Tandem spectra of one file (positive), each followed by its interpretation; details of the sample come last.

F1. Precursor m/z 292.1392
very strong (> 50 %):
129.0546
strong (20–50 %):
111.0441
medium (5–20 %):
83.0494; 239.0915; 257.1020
Composition C12H22NO7+; not identified further. (p = 1.00). Retention time: 5.7 min.
Fragment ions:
- 257.1020 C12H17O6+ loss of H2O + NH3
- 239.0915 C12H15O5+ loss of 2 H2O + NH3
- 129.0546 C6H9O3+
- 111.0441 C6H7O2+
- 83.0494 C5H7O+

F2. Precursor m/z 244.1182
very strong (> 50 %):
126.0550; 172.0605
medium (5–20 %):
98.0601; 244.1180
Composition C11H18NO5+; not identified further. (p = 1.00). Retention time: 5.8 min.
Fragment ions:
- 244.1180 C11H18NO5+ (precursor)
- 172.0605 C7H10NO4+ loss of C4H8O
- 126.0550 C6H8NO2+
- 98.0601 C5H8NO+

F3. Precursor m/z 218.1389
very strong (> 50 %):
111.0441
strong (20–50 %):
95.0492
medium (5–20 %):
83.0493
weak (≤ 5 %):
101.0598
Likely formula C10H16O4 ([M+NH4]+, ion C10H20NO4+). (p = 0.99). Retention time: 5.8 min.
Fragment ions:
- 111.0441 C6H7O2+
- 101.0598 C5H9O2+
- 95.0492 C6H7O+
- 83.0493 C5H7O+
Ranked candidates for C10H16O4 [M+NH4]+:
- [5-(2-ethoxyethoxymethyl)furan-2-yl]methanol, CCOCCOCc1ccc(CO)o1 0.24
- other 0.76

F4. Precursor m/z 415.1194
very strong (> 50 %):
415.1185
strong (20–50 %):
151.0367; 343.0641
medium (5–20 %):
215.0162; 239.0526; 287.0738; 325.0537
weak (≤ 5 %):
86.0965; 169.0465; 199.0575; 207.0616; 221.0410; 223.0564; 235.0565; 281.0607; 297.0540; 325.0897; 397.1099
Likely formula C16H24O11 ([M+Na]+, ion C16H24NaO11+). (p = 0.97). Retention time: 5.9 min.
Fragment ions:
- 415.1185 C16H24NaO11+ (precursor)
- 397.1099 C16H22NaO10+ loss of H2O
- 343.0641 C12H16NaO10+ loss of C4H8O
- 325.0897 C13H18NaO8+ loss of C3H6O3
- 287.0738 C10H16NaO8+
- 239.0526 C9H12NaO6+
- 235.0565 C10H12NaO5+
- 221.0410 C9H10NaO5+
- 215.0162 C6H8NaO7+
- 199.0575 C7H12NaO5+
- 169.0465 C6H10NaO4+
- 151.0367 C6H8NaO3+

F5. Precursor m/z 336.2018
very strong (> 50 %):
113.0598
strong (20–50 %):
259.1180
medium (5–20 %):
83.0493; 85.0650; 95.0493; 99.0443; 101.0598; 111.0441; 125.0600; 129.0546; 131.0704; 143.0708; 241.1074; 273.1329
Likely formula C15H26O7 ([M+NH4]+, ion C15H30NO7+). (p = 0.99). Retention time: 5.9 min.
Fragment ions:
- 273.1329 C13H21O6+ loss of C2H9NO
- 259.1180 C12H19O6+ loss of C3H11NO
- 241.1074 C12H17O5+ loss of C3H13NO2
- 143.0708 C7H11O3+
- 131.0704 C6H11O3+
- 129.0546 C6H9O3+
- 125.0600 C7H9O2+
- 113.0598 C6H9O2+
- 111.0441 C6H7O2+
- 101.0598 C5H9O2+
- 99.0443 C5H7O2+
- 95.0493 C6H7O+
- 85.0650 C5H9O+
- 83.0493 C5H7O+

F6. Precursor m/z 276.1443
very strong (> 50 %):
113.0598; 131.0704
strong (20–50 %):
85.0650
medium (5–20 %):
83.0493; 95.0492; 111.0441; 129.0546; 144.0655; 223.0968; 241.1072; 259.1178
Composition C12H22NO6+; not identified further. (p = 1.00). Retention time: 5.9 min.
Fragment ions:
- 259.1178 C12H19O6+ loss of NH3
- 241.1072 C12H17O5+ loss of H2O + NH3
- 223.0968 C12H15O4+ loss of 2 H2O + NH3
- 131.0704 C6H11O3+
- 129.0546 C6H9O3+
- 113.0598 C6H9O2+
- 111.0441 C6H7O2+
- 95.0492 C6H7O+
- 85.0650 C5H9O+
- 83.0493 C5H7O+

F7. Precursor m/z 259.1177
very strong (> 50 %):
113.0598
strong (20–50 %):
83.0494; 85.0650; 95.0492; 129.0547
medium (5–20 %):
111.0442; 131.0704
Composition C12H19O6+; not identified further. (p = 1.00). Retention time: 5.9 min.
Fragment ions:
- 131.0704 C6H11O3+
- 129.0547 C6H9O3+
- 113.0598 C6H9O2+
- 111.0442 C6H7O2+
- 95.0492 C6H7O+
- 85.0650 C5H9O+
- 83.0494 C5H7O+

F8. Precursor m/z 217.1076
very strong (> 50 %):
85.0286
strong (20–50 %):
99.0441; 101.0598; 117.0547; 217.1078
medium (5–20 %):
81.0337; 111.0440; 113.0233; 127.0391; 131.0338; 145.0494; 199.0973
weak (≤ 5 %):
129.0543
Best ion formula, uncertain: C10H17O5+. (p = 0.58). Retention time: 5.9 min.
Fragment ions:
- 217.1078 C10H17O5+ (precursor)
- 199.0973 C10H15O4+ loss of H2O
- 145.0494 C6H9O4+ loss of C4H8O
- 131.0338 C5H7O4+ loss of C5H10O
- 129.0543 C6H9O3+ loss of C4H8O2
- 127.0391 C6H7O3+ loss of C4H10O2
- 117.0547 C5H9O3+
- 113.0233 C5H5O3+
- 111.0440 C6H7O2+
- 101.0598 C5H9O2+
- 99.0441 C5H7O2+
- 85.0286 C4H5O2+
- 81.0337 C5H5O+

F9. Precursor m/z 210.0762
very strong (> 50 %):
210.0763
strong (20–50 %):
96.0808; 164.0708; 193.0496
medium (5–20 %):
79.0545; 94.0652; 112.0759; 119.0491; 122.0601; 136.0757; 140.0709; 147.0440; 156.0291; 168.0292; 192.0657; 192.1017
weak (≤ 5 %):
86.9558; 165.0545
Composition C10H12NO4+; not identified further. (p = 1.00). Retention time: 6.0 min.
Fragment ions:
- 210.0763 C10H12NO4+ (precursor)
- 193.0496 C10H9O4+ loss of NH3
- 192.0657 C10H10NO3+ loss of H2O
- 168.0292 C7H6NO4+ loss of C3H6
- 165.0545 C9H9O3+ loss of CH3NO
- 164.0708 C9H10NO2+ loss of CH2O2
- 156.0291 C6H6NO4+ loss of C4H6
- 147.0440 C9H7O2+ loss of CH5NO2
- 140.0709 C7H10NO2+ loss of C3H2O2
- 136.0757 C8H10NO+ loss of C2H2O3
- 122.0601 C7H8NO+ loss of C3H4O3
- 119.0491 C8H7O+ loss of C2H5NO3
- 112.0759 C6H10NO+ loss of C4H2O3
- 96.0808 C6H10N+
- 94.0652 C6H8N+
- 79.0545 C6H7+

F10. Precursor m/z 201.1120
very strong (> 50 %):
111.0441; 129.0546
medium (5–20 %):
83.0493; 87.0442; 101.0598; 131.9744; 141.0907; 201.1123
Composition C10H17O4+; not identified further. (p = 0.99). Retention time: 6.0 min.
Fragment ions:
- 201.1123 C10H17O4+ (precursor)
- 141.0907 C8H13O2+ loss of C2H4O2
- 129.0546 C6H9O3+ loss of C4H8O
- 111.0441 C6H7O2+ loss of C4H10O2
- 101.0598 C5H9O2+
- 87.0442 C4H7O2+
- 83.0493 C5H7O+

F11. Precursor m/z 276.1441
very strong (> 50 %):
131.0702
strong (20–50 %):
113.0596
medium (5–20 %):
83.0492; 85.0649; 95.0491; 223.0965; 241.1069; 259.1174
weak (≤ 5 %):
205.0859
Composition C12H22NO6+; not identified further. (p = 1.00). Retention time: 6.0 min.
Fragment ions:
- 259.1174 C12H19O6+ loss of NH3
- 241.1069 C12H17O5+ loss of H2O + NH3
- 223.0965 C12H15O4+ loss of 2 H2O + NH3
- 205.0859 C12H13O3+ loss of H9NO3
- 131.0702 C6H11O3+
- 113.0596 C6H9O2+
- 95.0491 C6H7O+
- 85.0649 C5H9O+
- 83.0492 C5H7O+

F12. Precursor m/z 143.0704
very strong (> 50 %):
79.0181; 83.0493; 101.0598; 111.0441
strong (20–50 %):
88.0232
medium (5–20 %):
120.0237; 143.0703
Composition C7H11O3+; not identified further. (p = 1.00). Retention time: 6.0 min.
Fragment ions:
- 143.0703 C7H11O3+ (precursor)
- 111.0441 C6H7O2+ loss of CH4O
- 101.0598 C5H9O2+ loss of C2H2O
- 83.0493 C5H7O+ loss of C2H4O2
- 79.0181 C5H3O+ loss of C2H8O2
Ranked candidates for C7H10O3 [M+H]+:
- 4,4-dimethoxycyclopent-2-en-1-one, COC1(OC)C=CC(=O)C1 0.13
- 3,4-dimethoxycyclopent-2-en-1-one, COC1=CC(=O)CC1OC 0.11
- 3,5-dimethoxycyclopent-2-en-1-one, COC1=CC(=O)C(OC)C1 0.03
- other 0.73

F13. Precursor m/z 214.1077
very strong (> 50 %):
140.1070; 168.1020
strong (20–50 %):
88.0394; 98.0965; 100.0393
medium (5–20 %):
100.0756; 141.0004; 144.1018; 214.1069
Likely formula C10H15NO4 ([M+H]+, ion C10H16NO4+). (p = 0.86). Retention time: 6.0 min.
Fragment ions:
- 214.1069 C10H16NO4+ (precursor)
- 168.1020 C9H14NO2+ loss of CH2O2
- 144.1018 C7H14NO2+ loss of C3H2O2
- 140.1070 C8H14NO+ loss of C2H2O3
- 100.0756 C5H10NO+
- 100.0393 C4H6NO2+
- 98.0965 C6H12N+
- 88.0394 C3H6NO2+
Ranked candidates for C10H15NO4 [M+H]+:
- 2-(2,4-dioxopyrrolidin-1-yl)-4-methylpentanoic acid, CC(C)CC(C(=O)O)N1CC(=O)CC1=O 0.34
- 2-(2,5-dihydroxypyrrol-1-yl)-4-methylpentanoic acid, CC(C)CC(C(=O)O)n1c(O)ccc1O 0.06
- other 0.60

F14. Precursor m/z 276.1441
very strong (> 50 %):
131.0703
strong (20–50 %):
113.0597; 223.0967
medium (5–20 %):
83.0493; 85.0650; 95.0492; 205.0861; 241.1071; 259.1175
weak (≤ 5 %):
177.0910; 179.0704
Composition C12H22NO6+; not identified further. (p = 1.00). Retention time: 6.1 min.
Fragment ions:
- 259.1175 C12H19O6+ loss of NH3
- 241.1071 C12H17O5+ loss of H2O + NH3
- 223.0967 C12H15O4+ loss of 2 H2O + NH3
- 205.0861 C12H13O3+ loss of H9NO3
- 179.0704 C10H11O3+ loss of C2H11NO3
- 177.0910 C11H13O2+ loss of CH9NO4
- 131.0703 C6H11O3+
- 113.0597 C6H9O2+
- 95.0492 C6H7O+
- 85.0650 C5H9O+
- 83.0493 C5H7O+

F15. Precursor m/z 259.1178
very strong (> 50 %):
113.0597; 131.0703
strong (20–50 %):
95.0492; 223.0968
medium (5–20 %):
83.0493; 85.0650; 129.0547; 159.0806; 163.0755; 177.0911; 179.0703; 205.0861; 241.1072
Composition C12H19O6+; not identified further. (p = 1.00). Retention time: 6.1 min.
Fragment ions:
- 241.1072 C12H17O5+ loss of H2O
- 223.0968 C12H15O4+ loss of 2 H2O
- 205.0861 C12H13O3+ loss of 3 H2O
- 179.0703 C10H11O3+ loss of C2H8O3
- 177.0911 C11H13O2+ loss of CH6O4
- 163.0755 C10H11O2+ loss of C2H8O4
- 159.0806 C11H11O+
- 131.0703 C6H11O3+
- 129.0547 C6H9O3+
- 113.0597 C6H9O2+
- 95.0492 C6H7O+
- 85.0650 C5H9O+
- 83.0493 C5H7O+

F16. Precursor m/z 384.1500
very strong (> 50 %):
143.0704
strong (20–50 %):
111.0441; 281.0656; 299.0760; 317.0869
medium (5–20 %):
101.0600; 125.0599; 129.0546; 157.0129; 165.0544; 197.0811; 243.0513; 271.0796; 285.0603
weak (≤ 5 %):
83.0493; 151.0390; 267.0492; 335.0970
Likely formula C14H22O11 ([M+NH4]+, ion C14H26NO11+). (p = 0.97). Retention time: 6.1 min.
Fragment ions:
- 335.0970 C13H19O10+ loss of CH7NO
- 317.0869 C13H17O9+ loss of CH9NO2
- 299.0760 C13H15O8+ loss of CH11NO3
- 285.0603 C12H13O8+ loss of C2H13NO3
- 281.0656 C13H13O7+
- 267.0492 C12H11O7+
- 197.0811 C10H13O4+
- 165.0544 C9H9O3+
- 157.0129 C6H5O5+
- 151.0390 C8H7O3+
- 143.0704 C7H11O3+
- 129.0546 C6H9O3+
- 125.0599 C7H9O2+
- 111.0441 C6H7O2+
- 101.0600 C5H9O2+
- 83.0493 C5H7O+

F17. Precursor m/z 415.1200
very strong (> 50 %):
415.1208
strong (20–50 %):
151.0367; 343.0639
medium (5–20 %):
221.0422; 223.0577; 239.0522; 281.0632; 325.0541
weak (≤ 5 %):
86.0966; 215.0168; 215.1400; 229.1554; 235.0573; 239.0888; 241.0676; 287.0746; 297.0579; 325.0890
Likely formula C16H24O11 ([M+Na]+, ion C16H24NaO11+). (p = 0.96). Retention time: 6.1 min.
Fragment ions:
- 415.1208 C16H24NaO11+ (precursor)
- 343.0639 C12H16NaO10+ loss of C4H8O
- 325.0890 C13H18NaO8+ loss of C3H6O3
- 297.0579 C11H14NaO8+
- 287.0746 C10H16NaO8+
- 281.0632 C11H14NaO7+
- 241.0676 C9H14NaO6+
- 239.0888 C10H16NaO5+
- 239.0522 C9H12NaO6+
- 235.0573 C10H12NaO5+
- 223.0577 C9H12NaO5+
- 221.0422 C9H10NaO5+
- 215.1400 C13H20NaO+
- 215.0168 C6H8NaO7+
- 151.0367 C6H8NaO3+

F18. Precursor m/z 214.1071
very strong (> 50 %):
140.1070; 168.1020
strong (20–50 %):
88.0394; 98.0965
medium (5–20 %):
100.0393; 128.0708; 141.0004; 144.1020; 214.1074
Likely formula C10H15NO4 ([M+H]+, ion C10H16NO4+). (p = 0.86). Retention time: 6.1 min.
Fragment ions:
- 214.1074 C10H16NO4+ (precursor)
- 168.1020 C9H14NO2+ loss of CH2O2
- 144.1020 C7H14NO2+ loss of C3H2O2
- 140.1070 C8H14NO+ loss of C2H2O3
- 128.0708 C6H10NO2+ loss of C4H6O2
- 100.0393 C4H6NO2+
- 98.0965 C6H12N+
- 88.0394 C3H6NO2+
Ranked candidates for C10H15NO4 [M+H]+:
- 2-(2,4-dioxopyrrolidin-1-yl)-4-methylpentanoic acid, CC(C)CC(C(=O)O)N1CC(=O)CC1=O 0.34
- 2-(2,5-dihydroxypyrrol-1-yl)-4-methylpentanoic acid, CC(C)CC(C(=O)O)n1c(O)ccc1O 0.06
- other 0.60

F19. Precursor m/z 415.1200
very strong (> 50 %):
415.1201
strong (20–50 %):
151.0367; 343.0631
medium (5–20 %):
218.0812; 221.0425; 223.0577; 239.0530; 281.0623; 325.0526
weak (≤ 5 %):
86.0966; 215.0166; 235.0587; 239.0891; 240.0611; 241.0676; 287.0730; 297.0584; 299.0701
Likely formula C16H24O11 ([M+Na]+, ion C16H24NaO11+). (p = 0.96). Retention time: 6.1 min.
Fragment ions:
- 415.1201 C16H24NaO11+ (precursor)
- 343.0631 C12H16NaO10+ loss of C4H8O
- 325.0526 C12H14NaO9+ loss of C4H10O2
- 297.0584 C11H14NaO8+
- 287.0730 C10H16NaO8+
- 281.0623 C11H14NaO7+
- 241.0676 C9H14NaO6+
- 239.0891 C10H16NaO5+
- 239.0530 C9H12NaO6+
- 235.0587 C10H12NaO5+
- 223.0577 C9H12NaO5+
- 221.0425 C9H10NaO5+
- 215.0166 C6H8NaO7+
- 151.0367 C6H8NaO3+

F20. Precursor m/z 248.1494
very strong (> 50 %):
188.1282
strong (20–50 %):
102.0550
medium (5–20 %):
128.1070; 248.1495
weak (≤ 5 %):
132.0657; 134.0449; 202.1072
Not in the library, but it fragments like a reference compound (CC(C)CC(NC(C(=O)O)C(C)O)C(=O)O) offset by +14.0157 = +CH2. (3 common, 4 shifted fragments) So [M+H]+ of C11H21NO5. Treat the relationship as a lead only. Retention time: 6.2 min.
Fragment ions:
- 248.1495 C11H22NO5+ (precursor)
- 202.1072 C9H16NO4+ loss of C2H6O
- 188.1282 C9H18NO3+ loss of C2H4O2
- 132.0657 C5H10NO3+
- 128.1070 C7H14NO+
- 102.0550 C4H8NO2+

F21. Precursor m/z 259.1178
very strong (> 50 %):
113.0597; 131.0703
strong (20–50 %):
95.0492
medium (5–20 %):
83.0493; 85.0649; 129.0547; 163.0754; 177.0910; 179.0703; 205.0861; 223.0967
Likely formula C12H18O6 ([M+H]+, ion C12H19O6+). (p = 0.91). Retention time: 6.2 min.
Fragment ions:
- 223.0967 C12H15O4+ loss of 2 H2O
- 205.0861 C12H13O3+ loss of 3 H2O
- 179.0703 C10H11O3+ loss of C2H8O3
- 177.0910 C11H13O2+ loss of CH6O4
- 163.0754 C10H11O2+ loss of C2H8O4
- 131.0703 C6H11O3+
- 129.0547 C6H9O3+
- 113.0597 C6H9O2+
- 95.0492 C6H7O+
- 85.0649 C5H9O+
- 83.0493 C5H7O+

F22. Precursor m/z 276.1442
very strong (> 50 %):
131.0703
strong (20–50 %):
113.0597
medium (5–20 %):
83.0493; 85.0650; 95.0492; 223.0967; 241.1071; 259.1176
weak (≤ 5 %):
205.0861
Composition C12H22NO6+; not identified further. (p = 1.00). Retention time: 6.2 min.
Fragment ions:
- 259.1176 C12H19O6+ loss of NH3
- 241.1071 C12H17O5+ loss of H2O + NH3
- 223.0967 C12H15O4+ loss of 2 H2O + NH3
- 205.0861 C12H13O3+ loss of H9NO3
- 131.0703 C6H11O3+
- 113.0597 C6H9O2+
- 95.0492 C6H7O+
- 85.0650 C5H9O+
- 83.0493 C5H7O+

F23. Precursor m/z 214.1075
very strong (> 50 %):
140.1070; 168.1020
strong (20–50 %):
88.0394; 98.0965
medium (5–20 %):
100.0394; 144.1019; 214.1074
Likely formula C10H15NO4 ([M+H]+, ion C10H16NO4+). Likely class: Carboxylic acids and derivatives. (p = 0.86). Retention time: 6.2 min.
Fragment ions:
- 214.1074 C10H16NO4+ (precursor)
- 168.1020 C9H14NO2+ loss of CH2O2
- 144.1019 C7H14NO2+ loss of C3H2O2
- 140.1070 C8H14NO+ loss of C2H2O3
- 100.0394 C4H6NO2+
- 98.0965 C6H12N+
- 88.0394 C3H6NO2+
Ranked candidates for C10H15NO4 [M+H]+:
- 2-(2,4-dioxopyrrolidin-1-yl)-4-methylpentanoic acid, CC(C)CC(C(=O)O)N1CC(=O)CC1=O 0.34
- 2-(2,5-dihydroxypyrrol-1-yl)-4-methylpentanoic acid, CC(C)CC(C(=O)O)n1c(O)ccc1O 0.06
- other 0.60

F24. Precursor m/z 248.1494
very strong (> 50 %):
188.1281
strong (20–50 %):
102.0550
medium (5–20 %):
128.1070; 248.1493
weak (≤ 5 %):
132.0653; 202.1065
Level 3: related to the [M+H]+ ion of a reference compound, CC(C)CC(NC(C(=O)O)C(C)O)C(=O)O, with +CH2 (+14.0157 Da). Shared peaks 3, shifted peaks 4. So [M+H]+ of C11H21NO5. Probably one more CH2 (methylated form or homolog); the site is not known. The scaffold is a hypothesis. Retention time: 6.2 min.
Fragment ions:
- 248.1493 C11H22NO5+ (precursor)
- 202.1065 C9H16NO4+ loss of C2H6O
- 188.1281 C9H18NO3+ loss of C2H4O2
- 132.0653 C5H10NO3+
- 128.1070 C7H14NO+
- 102.0550 C4H8NO2+

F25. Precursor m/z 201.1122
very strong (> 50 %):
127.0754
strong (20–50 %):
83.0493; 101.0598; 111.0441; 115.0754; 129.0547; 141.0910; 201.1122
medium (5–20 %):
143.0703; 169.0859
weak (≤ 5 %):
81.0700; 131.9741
Composition C10H17O4+; not identified further. (p = 1.00). Retention time: 6.3 min.
Fragment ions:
- 201.1122 C10H17O4+ (precursor)
- 169.0859 C9H13O3+ loss of CH4O
- 143.0703 C7H11O3+ loss of C3H6O
- 141.0910 C8H13O2+ loss of C2H4O2
- 129.0547 C6H9O3+ loss of C4H8O
- 127.0754 C7H11O2+ loss of C3H6O2
- 115.0754 C6H11O2+ loss of C4H6O2
- 111.0441 C6H7O2+ loss of C4H10O2
- 101.0598 C5H9O2+
- 83.0493 C5H7O+
- 81.0700 C6H9+

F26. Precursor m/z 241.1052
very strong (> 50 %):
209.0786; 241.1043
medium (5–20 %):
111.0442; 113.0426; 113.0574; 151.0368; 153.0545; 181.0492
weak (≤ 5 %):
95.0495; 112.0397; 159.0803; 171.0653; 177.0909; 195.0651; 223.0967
Likely formula C10H18O5 ([M+Na]+, ion C10H18NaO5+). (p = 0.98). Retention time: 6.3 min.
Fragment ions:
- 241.1043 C10H18NaO5+ (precursor)
- 209.0786 C9H14NaO4+ loss of CH4O
- 171.0653 C8H11O4+ loss of C2H7NaO
- 153.0545 C8H9O3+ loss of C2H9NaO2
- 151.0368 C6H8NaO3+ loss of C4H10O2
- 113.0574 C4H10NaO2+
- 111.0442 C6H7O2+
- 95.0495 C6H7O+

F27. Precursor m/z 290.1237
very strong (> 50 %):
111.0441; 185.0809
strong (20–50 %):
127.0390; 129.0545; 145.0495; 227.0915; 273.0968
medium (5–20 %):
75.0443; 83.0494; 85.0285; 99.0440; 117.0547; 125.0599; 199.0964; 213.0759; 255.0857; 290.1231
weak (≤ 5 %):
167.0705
Likely formula C12H16O7 ([M+NH4]+, ion C12H20NO7+). (p = 1.00). Retention time: 6.3 min.
Fragment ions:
- 290.1231 C12H20NO7+ (precursor)
- 273.0968 C12H17O7+ loss of NH3
- 255.0857 C12H15O6+ loss of H2O + NH3
- 227.0915 C11H15O5+ loss of CH5NO2
- 213.0759 C10H13O5+ loss of C2H7NO2
- 199.0964 C10H15O4+ loss of C2H5NO3
- 185.0809 C9H13O4+
- 167.0705 C9H11O3+
- 145.0495 C6H9O4+
- 129.0545 C6H9O3+
- 127.0390 C6H7O3+
- 125.0599 C7H9O2+
- 117.0547 C5H9O3+
- 111.0441 C6H7O2+
- 99.0440 C5H7O2+
- 85.0285 C4H5O2+
- 83.0494 C5H7O+
- 75.0443 C3H7O2+

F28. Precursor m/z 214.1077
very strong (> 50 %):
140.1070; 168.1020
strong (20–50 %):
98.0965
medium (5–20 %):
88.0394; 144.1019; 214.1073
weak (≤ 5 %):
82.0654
Likely formula C10H15NO4 ([M+H]+, ion C10H16NO4+). (p = 0.86). Retention time: 6.3 min.
Fragment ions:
- 214.1073 C10H16NO4+ (precursor)
- 168.1020 C9H14NO2+ loss of CH2O2
- 144.1019 C7H14NO2+ loss of C3H2O2
- 140.1070 C8H14NO+ loss of C2H2O3
- 98.0965 C6H12N+
- 88.0394 C3H6NO2+
- 82.0654 C5H8N+
Ranked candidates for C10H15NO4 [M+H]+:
- 2-(2,4-dioxopyrrolidin-1-yl)-4-methylpentanoic acid, CC(C)CC(C(=O)O)N1CC(=O)CC1=O 0.34
- 2-(2,5-dihydroxypyrrol-1-yl)-4-methylpentanoic acid, CC(C)CC(C(=O)O)n1c(O)ccc1O 0.06
- other 0.60

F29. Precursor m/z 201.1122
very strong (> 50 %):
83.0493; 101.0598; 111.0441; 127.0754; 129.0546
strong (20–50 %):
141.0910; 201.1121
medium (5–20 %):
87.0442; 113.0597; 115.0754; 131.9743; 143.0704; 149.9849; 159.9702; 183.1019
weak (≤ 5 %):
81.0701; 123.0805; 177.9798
Composition C10H17O4+; not identified further. (p = 1.00). Retention time: 6.3 min.
Fragment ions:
- 201.1121 C10H17O4+ (precursor)
- 183.1019 C10H15O3+ loss of H2O
- 143.0704 C7H11O3+ loss of C3H6O
- 141.0910 C8H13O2+ loss of C2H4O2
- 129.0546 C6H9O3+ loss of C4H8O
- 127.0754 C7H11O2+ loss of C3H6O2
- 123.0805 C8H11O+ loss of C2H6O3
- 115.0754 C6H11O2+ loss of C4H6O2
- 113.0597 C6H9O2+ loss of C4H8O2
- 111.0441 C6H7O2+ loss of C4H10O2
- 101.0598 C5H9O2+
- 87.0442 C4H7O2+
- 83.0493 C5H7O+
- 81.0701 C6H9+

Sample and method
Sample origin: Serratia plymuthica
Instrument: Q-Exactive
Preparation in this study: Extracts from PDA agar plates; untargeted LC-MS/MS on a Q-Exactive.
Medium: PDA agar
Treatment: monoculture
Study: Fusarium - Serratia Interaction
Tags: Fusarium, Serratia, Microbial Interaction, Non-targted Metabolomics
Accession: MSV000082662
